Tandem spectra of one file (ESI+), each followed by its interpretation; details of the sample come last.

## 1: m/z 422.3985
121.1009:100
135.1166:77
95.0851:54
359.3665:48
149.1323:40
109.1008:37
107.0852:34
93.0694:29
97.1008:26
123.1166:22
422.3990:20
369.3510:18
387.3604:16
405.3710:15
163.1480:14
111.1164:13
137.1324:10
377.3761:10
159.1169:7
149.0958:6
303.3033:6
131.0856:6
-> Tentative composition C27H52NO2+. Estimated probability 0.89. Observed at 41.4 min.
Annotated peaks: 93.0694 C7H9+; 95.0851 C7H11+; 97.1008 C7H13+; 107.0852 C8H11+; 109.1008 C8H13+; 111.1164 C8H15+; 121.1009 C9H13+; 123.1166 C9H15+; 131.0856 C10H11+; 135.1166 C10H15+; 137.1324 C10H17+; 149.0958 C10H13O+; 149.1323 C11H17+; 159.1169 C12H15+; 163.1480 C12H19+; 303.3033 C22H39+; 359.3665 C26H47+ (loss of CH5NO2); 369.3510 C27H45+ (loss of 2 H2O + NH3); 377.3761 C26H49O+ (loss of CH3NO); 387.3604 C27H47O+ (loss of H2O + NH3); 405.3710 C27H49O2+ (loss of NH3); 422.3990 precursor

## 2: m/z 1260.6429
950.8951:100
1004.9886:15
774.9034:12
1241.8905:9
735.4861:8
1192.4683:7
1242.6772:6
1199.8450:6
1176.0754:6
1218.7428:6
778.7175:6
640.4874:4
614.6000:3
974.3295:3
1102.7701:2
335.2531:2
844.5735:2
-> No annotation. Observed at 36.8 min.

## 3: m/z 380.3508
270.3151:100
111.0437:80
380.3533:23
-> Ion C24H46NO2+, likely [M+H]+ of C24H45NO2; structure open. Estimated probability 0.92. Observed at 39.3 min.
Annotated peaks: 111.0437 C6H7O2+; 270.3151 C18H40N+; 380.3533 precursor
Chance of each structure for C24H45NO2 [M+H]+: CCCCCCCCCCCCCCCCCCNCc1ccc(CO)o1 (in silico): 23%; none of these: 77%

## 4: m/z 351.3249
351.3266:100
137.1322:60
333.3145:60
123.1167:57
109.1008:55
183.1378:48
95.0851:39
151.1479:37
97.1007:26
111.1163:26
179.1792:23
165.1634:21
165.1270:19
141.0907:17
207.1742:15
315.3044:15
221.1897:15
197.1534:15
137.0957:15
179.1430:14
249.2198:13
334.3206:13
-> Composition C23H43O2+; not identified further. Estimated probability 0.98. Observed at 34.6 min.
Annotated peaks: 95.0851 C7H11+; 97.1007 C7H13+; 109.1008 C8H13+; 111.1163 C8H15+; 123.1167 C9H15+; 137.0957 C9H13O+; 137.1322 C10H17+; 141.0907 C8H13O2+; 151.1479 C11H19+; 165.1270 C11H17O+; 165.1634 C12H21+; 179.1430 C12H19O+; 179.1792 C13H23+; 183.1378 C11H19O2+; 197.1534 C12H21O2+; 207.1742 C14H23O+; 221.1897 C15H25O+; 249.2198 C17H29O+; 315.3044 C23H39+ (loss of 2 H2O); 333.3145 C23H41O+ (loss of H2O); 351.3266 precursor

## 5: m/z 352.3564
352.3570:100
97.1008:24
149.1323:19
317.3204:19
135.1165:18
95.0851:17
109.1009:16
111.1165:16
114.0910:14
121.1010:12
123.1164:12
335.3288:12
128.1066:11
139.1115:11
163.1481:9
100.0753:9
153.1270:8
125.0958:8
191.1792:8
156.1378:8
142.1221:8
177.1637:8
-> Ion C23H46NO+, likely [M+H]+ of C23H45NO; structure open. Likely class: Fatty Acyls. Estimated probability 0.97. Observed at 38.4 min.
Annotated peaks: 95.0851 C7H11+; 97.1008 C7H13+; 100.0753 C5H10NO+; 109.1009 C8H13+; 111.1165 C8H15+; 114.0910 C6H12NO+; 121.1010 C9H13+; 123.1164 C9H15+; 125.0958 C8H13O+; 128.1066 C7H14NO+; 135.1165 C10H15+; 139.1115 C9H15O+; 142.1221 C8H16NO+; 149.1323 C11H17+; 153.1270 C10H17O+; 156.1378 C9H18NO+; 163.1481 C12H19+; 177.1637 C13H21+; 191.1792 C14H23+; 317.3204 C23H41+ (loss of H2O + NH3); 335.3288 C23H43O+ (loss of NH3); 352.3570 precursor

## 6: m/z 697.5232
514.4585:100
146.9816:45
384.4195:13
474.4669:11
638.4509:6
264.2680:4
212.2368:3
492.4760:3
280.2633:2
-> [M+Na]+ of SM 32:1;O2, C37H75N2O6P. Estimated probability 0.94. Observed at 44.5 min.
Annotated peaks: 146.9816 C2H5NaO4P+; 384.4195 C25H54NO+; 474.4669 C32H60NO+; 514.4585 C32H61NNaO2+; 638.4509 C34H66NNaO6P+ (loss of C3H9N)

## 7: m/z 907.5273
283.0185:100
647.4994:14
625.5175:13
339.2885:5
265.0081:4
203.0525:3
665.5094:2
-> Ion C47H81NaO13P+, likely [M+Na]+ of C47H81O13P; structure open. Estimated probability 0.98. Observed at 44.8 min.
Annotated peaks: 265.0081 C6H11NaO8P+; 283.0185 C6H13NaO9P+; 339.2885 C21H39O3+

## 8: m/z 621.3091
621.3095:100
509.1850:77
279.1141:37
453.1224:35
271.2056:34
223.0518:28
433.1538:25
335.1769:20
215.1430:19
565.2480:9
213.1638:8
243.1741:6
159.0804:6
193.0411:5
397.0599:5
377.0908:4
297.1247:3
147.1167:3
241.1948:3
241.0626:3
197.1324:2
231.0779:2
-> Ion C33H51O7P2+, likely [M+H]+ of C33H50O7P2; structure open. Likely class: Benzene and substituted derivatives. Estimated probability 0.96. Observed at 36.6 min.
Annotated peaks: 159.0804 C11H11O+; 213.1638 C16H21+; 215.1430 C15H19O+; 223.0518 C11H12O3P+; 243.1741 C17H23O+; 271.2056 C19H27O+; 279.1141 C15H20O3P+; 297.1247 C15H22O4P+; 335.1769 C19H28O3P+; 377.0908 C15H23O7P2+; 397.0599 C17H19O7P2+; 433.1538 C19H31O7P2+; 453.1224 C21H27O7P2+; 509.1850 C25H35O7P2+; 565.2480 C29H43O7P2+ (loss of C4H8); 621.3095 precursor
Chance of each structure for C33H50O7P2 [M+H]+: CC(C)(C)c1ccc(OP2OCC3(CO2)COP(=O)(Oc2ccc(C(C)(C)C)cc2C(C)(C)C)OC3)c(C(C)(C)C)c1: 30%; CC(C)(C)c1ccc(OP2(=O)OCC3(CO2)COP(=O)(c2ccc(C(C)(C)C)cc2C(C)(C)C)OC3)c(C(C)(C)C)c1 (in silico): 4%; none of these: 66%

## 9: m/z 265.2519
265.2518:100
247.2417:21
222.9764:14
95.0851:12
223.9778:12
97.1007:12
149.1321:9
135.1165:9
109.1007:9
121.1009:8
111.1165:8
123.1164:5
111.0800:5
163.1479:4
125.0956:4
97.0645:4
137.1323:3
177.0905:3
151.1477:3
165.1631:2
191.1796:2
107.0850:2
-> Composition C18H33O+; not identified further. Estimated probability 1.00. Observed at 30.4 min.
Annotated peaks: 95.0851 C7H11+; 97.0645 C6H9O+; 97.1007 C7H13+; 107.0850 C8H11+; 109.1007 C8H13+; 111.0800 C7H11O+; 111.1165 C8H15+; 121.1009 C9H13+; 123.1164 C9H15+; 125.0956 C8H13O+; 135.1165 C10H15+; 137.1323 C10H17+; 149.1321 C11H17+; 151.1477 C11H19+; 163.1479 C12H19+; 165.1631 C12H21+; 191.1796 C14H23+ (loss of C4H10O); 247.2417 C18H31+ (loss of H2O); 265.2518 precursor

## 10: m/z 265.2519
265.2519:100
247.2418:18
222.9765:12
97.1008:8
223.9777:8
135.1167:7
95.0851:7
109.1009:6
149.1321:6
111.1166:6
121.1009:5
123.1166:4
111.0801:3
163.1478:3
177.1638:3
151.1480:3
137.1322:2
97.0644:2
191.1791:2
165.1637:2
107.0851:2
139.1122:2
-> Composition C18H33O+; not identified further. Likely class: Fatty Acyls. Estimated probability 1.00. Observed at 31.9 min.
Annotated peaks: 95.0851 C7H11+; 97.0644 C6H9O+; 97.1008 C7H13+; 107.0851 C8H11+; 109.1009 C8H13+; 111.0801 C7H11O+; 111.1166 C8H15+; 121.1009 C9H13+; 123.1166 C9H15+; 135.1167 C10H15+; 137.1322 C10H17+; 139.1122 C9H15O+; 149.1321 C11H17+; 151.1480 C11H19+; 163.1478 C12H19+; 165.1637 C12H21+; 177.1638 C13H21+ (loss of C5H12O); 191.1791 C14H23+ (loss of C4H10O); 247.2418 C18H31+ (loss of H2O); 265.2519 precursor

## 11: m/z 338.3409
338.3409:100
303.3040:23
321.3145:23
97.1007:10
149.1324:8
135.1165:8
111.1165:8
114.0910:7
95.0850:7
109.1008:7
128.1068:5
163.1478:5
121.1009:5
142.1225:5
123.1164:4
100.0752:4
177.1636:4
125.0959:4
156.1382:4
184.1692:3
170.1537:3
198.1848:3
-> C22H43NO, seen as [M+H]+: FA 22:1 amide. Observed at 38.3 min.
Annotated peaks: 97.1007 C7H13+; 109.1008 C8H13+; 111.1165 C8H15+; 114.0910 C6H12NO+; 121.1009 C9H13+; 123.1164 C9H15+; 128.1068 C7H14NO+; 135.1165 C10H15+; 142.1225 C8H16NO+; 149.1324 C11H17+; 156.1382 C9H18NO+; 163.1478 C12H19+; 170.1537 C10H20NO+; 177.1636 C13H21+; 184.1692 C11H22NO+; 198.1848 C12H24NO+; 303.3040 C22H39+ (loss of H2O + NH3); 321.3145 C22H41O+ (loss of NH3); 338.3409 precursor

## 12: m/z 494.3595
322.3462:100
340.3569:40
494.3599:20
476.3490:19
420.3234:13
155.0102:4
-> [M+H]+ of LPE O-20:1, C25H52NO6P. Estimated probability 0.91. Observed at 33.4 min.
Annotated peaks: 155.0102 C3H8O5P+; 322.3462 C22H44N+; 340.3569 C22H46NO+; 420.3234 C22H47NO4P+ (loss of C3H6O2); 476.3490 C25H51NO5P+ (loss of H2O); 494.3599 precursor

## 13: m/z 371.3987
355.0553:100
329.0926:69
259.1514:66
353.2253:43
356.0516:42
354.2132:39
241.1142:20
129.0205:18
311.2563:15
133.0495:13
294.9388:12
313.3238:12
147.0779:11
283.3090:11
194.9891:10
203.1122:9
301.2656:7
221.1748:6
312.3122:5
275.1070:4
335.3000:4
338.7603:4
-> No confident match or formula. Observed at 40.7 min.

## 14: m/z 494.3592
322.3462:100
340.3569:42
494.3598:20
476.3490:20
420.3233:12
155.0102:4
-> [M+H]+ of LPE O-20:1, C25H52NO6P. Estimated probability 0.91. Observed at 32.4 min.
Annotated peaks: 155.0102 C3H8O5P+; 322.3462 C22H44N+; 340.3569 C22H46NO+; 420.3233 C22H47NO4P+ (loss of C3H6O2); 476.3490 C25H51NO5P+ (loss of H2O); 494.3598 precursor

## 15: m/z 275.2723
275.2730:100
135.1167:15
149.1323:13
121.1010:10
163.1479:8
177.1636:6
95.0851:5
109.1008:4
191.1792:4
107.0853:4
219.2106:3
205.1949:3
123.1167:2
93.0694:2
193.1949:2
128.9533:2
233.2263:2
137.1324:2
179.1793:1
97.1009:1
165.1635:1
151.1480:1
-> Composition C20H35+; not identified further. Likely class: Unsaturated hydrocarbons. Estimated probability 1.00. Observed at 30.1 min.
Annotated peaks: 93.0694 C7H9+; 95.0851 C7H11+; 97.1009 C7H13+; 107.0853 C8H11+; 109.1008 C8H13+; 121.1010 C9H13+; 123.1167 C9H15+; 135.1167 C10H15+; 137.1324 C10H17+; 149.1323 C11H17+; 151.1480 C11H19+; 163.1479 C12H19+; 165.1635 C12H21+; 177.1636 C13H21+ (loss of C7H14); 179.1793 C13H23+ (loss of C7H12); 191.1792 C14H23+ (loss of C6H12); 193.1949 C14H25+ (loss of C6H10); 205.1949 C15H25+ (loss of C5H10); 219.2106 C16H27+ (loss of C4H8); 233.2263 C17H29+ (loss of C3H6); 275.2730 precursor

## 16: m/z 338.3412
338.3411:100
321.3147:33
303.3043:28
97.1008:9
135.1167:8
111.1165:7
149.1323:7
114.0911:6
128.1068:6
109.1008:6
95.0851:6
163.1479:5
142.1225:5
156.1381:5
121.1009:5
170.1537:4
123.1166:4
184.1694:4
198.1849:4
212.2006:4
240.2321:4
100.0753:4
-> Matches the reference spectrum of FA 22:1 amide: C22H43NO, ion [M+H]+. Double-bond position and branching are not determined. Observed at 37.2 min.
Annotated peaks: 97.1008 C7H13+; 109.1008 C8H13+; 111.1165 C8H15+; 114.0911 C6H12NO+; 121.1009 C9H13+; 123.1166 C9H15+; 128.1068 C7H14NO+; 135.1167 C10H15+; 142.1225 C8H16NO+; 149.1323 C11H17+; 156.1381 C9H18NO+; 163.1479 C12H19+; 170.1537 C10H20NO+; 184.1694 C11H22NO+; 198.1849 C12H24NO+; 212.2006 C13H26NO+; 240.2321 C15H30NO+ (loss of C7H14); 303.3043 C22H39+ (loss of H2O + NH3); 321.3147 C22H41O+ (loss of NH3); 338.3411 precursor

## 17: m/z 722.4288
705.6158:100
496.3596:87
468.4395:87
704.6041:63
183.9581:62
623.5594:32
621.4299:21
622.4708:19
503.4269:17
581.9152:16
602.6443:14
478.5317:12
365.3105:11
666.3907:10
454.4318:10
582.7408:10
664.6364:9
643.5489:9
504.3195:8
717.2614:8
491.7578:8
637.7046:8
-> Not annotated. Observed at 37.1 min.

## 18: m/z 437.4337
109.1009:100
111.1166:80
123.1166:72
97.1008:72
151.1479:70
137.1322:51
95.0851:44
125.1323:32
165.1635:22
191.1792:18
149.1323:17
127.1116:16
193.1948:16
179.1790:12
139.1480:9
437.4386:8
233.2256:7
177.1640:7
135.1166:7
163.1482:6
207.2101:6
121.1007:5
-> Composition C29H57O2+; not identified further. Estimated probability 0.96. Observed at 37.9 min.
Annotated peaks: 95.0851 C7H11+; 97.1008 C7H13+; 109.1009 C8H13+; 111.1166 C8H15+; 121.1007 C9H13+; 123.1166 C9H15+; 125.1323 C9H17+; 127.1116 C8H15O+; 135.1166 C10H15+; 137.1322 C10H17+; 139.1480 C10H19+; 149.1323 C11H17+; 151.1479 C11H19+; 163.1482 C12H19+; 165.1635 C12H21+; 177.1640 C13H21+; 179.1790 C13H23+; 191.1792 C14H23+; 193.1948 C14H25+; 207.2101 C15H27+; 233.2256 C17H29+; 437.4386 precursor

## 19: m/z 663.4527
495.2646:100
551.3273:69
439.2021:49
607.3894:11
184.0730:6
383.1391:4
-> Level 2: Tris(2,4-di-tert-butylphenyl)phosphate | C42H63O4P | [M+H]+ | c1c(C(C)(C)C)ccc(OP(=O)(Oc2ccc(C(C)(C)C)cc2C(C)(C)C)Oc2ccc(C(C)(C)C)cc2C(C)(C)C)c1C(C)(C)C. Observed at 33.8 min.
Annotated peaks: 383.1391 C22H24O4P+; 439.2021 C26H32O4P+; 495.2646 C30H40O4P+; 551.3273 C34H48O4P+; 607.3894 C38H56O4P+ (loss of C4H8)

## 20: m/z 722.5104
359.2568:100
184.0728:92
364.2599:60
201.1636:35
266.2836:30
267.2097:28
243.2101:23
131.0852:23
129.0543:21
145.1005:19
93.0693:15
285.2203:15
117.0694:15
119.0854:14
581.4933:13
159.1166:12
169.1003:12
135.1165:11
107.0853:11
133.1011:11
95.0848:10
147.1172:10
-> Composition C41H73NO7P+; not identified further. Estimated probability 1.00. Observed at 43.7 min.
Annotated peaks: 93.0693 C7H9+; 95.0848 C7H11+; 107.0853 C8H11+; 117.0694 C9H9+; 119.0854 C9H11+; 129.0543 C6H9O3+; 131.0852 C10H11+; 133.1011 C10H13+; 135.1165 C10H15+; 145.1005 C11H13+; 147.1172 C11H15+; 159.1166 C12H15+; 169.1003 C13H13+; 184.0728 C5H15NO4P+; 201.1636 C15H21+; 243.2101 C18H27+; 266.2836 C18H36N+; 267.2097 C20H27+; 285.2203 C20H29O+; 359.2568 C23H35O3+; 364.2599 C18H39NO4P+; 581.4933 C39H65O3+

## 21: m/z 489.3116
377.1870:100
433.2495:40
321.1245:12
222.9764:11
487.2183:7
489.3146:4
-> Ion C29H46O4P+, likely [M+H]+ of C29H45O4P; structure open. Estimated probability 0.91. Observed at 31.2 min.
Annotated peaks: 321.1245 C17H22O4P+; 377.1870 C21H30O4P+; 433.2495 C25H38O4P+ (loss of C4H8); 489.3146 precursor
Chance of each structure for C29H45O4P [M+H]+: bis(2,4-ditert-butylphenyl) methyl phosphate, COP(=O)(Oc1ccc(C(C)(C)C)cc1C(C)(C)C)Oc1ccc(C(C)(C)C)cc1C(C)(C)C: 37%; none of these: 63%

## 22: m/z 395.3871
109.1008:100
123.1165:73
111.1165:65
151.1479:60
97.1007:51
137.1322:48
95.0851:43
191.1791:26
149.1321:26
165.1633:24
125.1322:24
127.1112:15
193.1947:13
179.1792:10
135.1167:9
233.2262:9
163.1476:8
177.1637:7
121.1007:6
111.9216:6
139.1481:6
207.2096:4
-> Ion C26H51O2+, likely [M+H]+ of C26H50O2; structure open. Estimated probability 0.80. Observed at 29.5 min.
Annotated peaks: 95.0851 C7H11+; 97.1007 C7H13+; 109.1008 C8H13+; 111.1165 C8H15+; 121.1007 C9H13+; 123.1165 C9H15+; 125.1322 C9H17+; 127.1112 C8H15O+; 135.1167 C10H15+; 137.1322 C10H17+; 139.1481 C10H19+; 149.1321 C11H17+; 151.1479 C11H19+; 163.1476 C12H19+; 165.1633 C12H21+; 177.1637 C13H21+; 179.1792 C13H23+; 191.1791 C14H23+; 193.1947 C14H25+

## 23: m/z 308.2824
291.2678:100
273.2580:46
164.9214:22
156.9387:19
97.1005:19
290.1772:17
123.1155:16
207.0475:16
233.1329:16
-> No confident match or formula. Observed at 29.5 min.

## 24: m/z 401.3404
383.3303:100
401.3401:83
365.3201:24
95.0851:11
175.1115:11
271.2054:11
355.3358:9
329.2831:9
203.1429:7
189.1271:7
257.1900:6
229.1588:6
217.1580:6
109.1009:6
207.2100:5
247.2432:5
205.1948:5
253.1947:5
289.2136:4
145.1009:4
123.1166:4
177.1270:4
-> Composition C27H45O2+; not identified further. Estimated probability 1.00. Observed at 34.8 min.
Annotated peaks: 95.0851 C7H11+; 109.1009 C8H13+; 123.1166 C9H15+; 145.1009 C11H13+; 175.1115 C12H15O+; 177.1270 C12H17O+; 189.1271 C13H17O+; 203.1429 C14H19O+; 205.1948 C15H25+; 207.2100 C15H27+; 217.1580 C15H21O+; 229.1588 C16H21O+; 257.1900 C18H25O+; 271.2054 C19H27O+; 329.2831 C23H37O+ (loss of C4H8O); 355.3358 C26H43+ (loss of CH2O2); 365.3201 C27H41+ (loss of 2 H2O); 383.3303 C27H43O+ (loss of H2O); 401.3401 precursor

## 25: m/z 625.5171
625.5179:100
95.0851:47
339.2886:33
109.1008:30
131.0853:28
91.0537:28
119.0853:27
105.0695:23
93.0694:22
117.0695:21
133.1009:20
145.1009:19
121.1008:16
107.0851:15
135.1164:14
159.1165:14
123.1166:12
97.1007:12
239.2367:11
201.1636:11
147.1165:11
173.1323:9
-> Ion C41H69O4+, likely [M+H-H2O]+ of C41H70O5; structure open. Estimated probability 0.98. Observed at 44.6 min.
Annotated peaks: 91.0537 C7H7+; 93.0694 C7H9+; 95.0851 C7H11+; 97.1007 C7H13+; 105.0695 C8H9+; 107.0851 C8H11+; 109.1008 C8H13+; 117.0695 C9H9+; 119.0853 C9H11+; 121.1008 C9H13+; 123.1166 C9H15+; 131.0853 C10H11+; 133.1009 C10H13+; 135.1164 C10H15+; 145.1009 C11H13+; 147.1165 C11H15+; 159.1165 C12H15+; 173.1323 C13H17+; 201.1636 C15H21+; 239.2367 C16H31O+; 339.2886 C21H39O3+; 625.5179 precursor

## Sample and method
Source: Homo sapiens
Acquired on: LTQ Orbitrap Velos
Material: Calu-3 2B4 cells
Time: 12 hours
Method: lipidomics, positive mode
Treatment: MERS-CoV delta16 mutant infection
Study: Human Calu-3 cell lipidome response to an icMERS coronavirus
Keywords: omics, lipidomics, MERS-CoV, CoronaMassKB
